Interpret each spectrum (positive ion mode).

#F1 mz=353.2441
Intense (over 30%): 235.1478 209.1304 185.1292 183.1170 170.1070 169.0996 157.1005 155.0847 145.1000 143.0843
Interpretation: Composition C24H33O2+; not identified further. Likely class: Steroids and steroid derivatives. May be an in-source fragment. RT 307 s.
Peak assignments: 143.0843 = C11H11+ | 145.1000 = C11H13+ | 155.0847 = C12H11+ (loss of C12H22O2) | 157.1005 = C12H13+ (loss of C12H20O2) | 169.0996 = C13H13+ (loss of C11H20O2) | 183.1170 = C14H15+ (loss of C10H18O2) | 209.1304 = C16H17+ (loss of C8H16O2) | 235.1478 = C18H19+ (loss of C6H14O2)

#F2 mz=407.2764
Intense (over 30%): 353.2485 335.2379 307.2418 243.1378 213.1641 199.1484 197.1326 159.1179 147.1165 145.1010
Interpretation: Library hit: 3-alpha-7-beta-12-keto; C24H38O5; [M+H]+; CC(CCC(=O)O)C1CCC2C3C(O)CC4CC(O)CCC4(C)C3CC(=O)C12C. Belongs to Lipids and lipid-like molecules > Steroids and steroid derivatives. RT 309 s.
Peak assignments: 145.1010 = C11H13+ | 147.1165 = C11H15+ | 197.1326 = C15H17+ | 199.1484 = C15H19+ | 213.1641 = C16H21+ (loss of C8H18O5) | 307.2418 = C23H31+ (loss of CH8O5) | 335.2379 = C24H31O+ (loss of H8O4) | 353.2485 = C24H33O2+ (loss of 3 H2O)

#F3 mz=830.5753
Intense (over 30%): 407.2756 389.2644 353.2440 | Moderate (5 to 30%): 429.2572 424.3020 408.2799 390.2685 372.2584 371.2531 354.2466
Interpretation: Composition C48H80NO10+; not identified further. This ion alone may not settle the call. RT 310 s.
Peak assignments: 353.2440 = C24H33O2+ | 407.2756 = C24H39O5+ | 429.2572 = C33H33+

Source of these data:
Listed for the study as a whole: Homo sapiens, Bacteria
MS platform: Orbitrap Fusion
Preparation in this study: Fecal samples; TMT MS3 quantitative proteomics on Orbitrap Fusion; metabolomics by LC-MS/MS on Bruker Maxis qTOF.
Study: UC Severity Multiomics MSV000082094
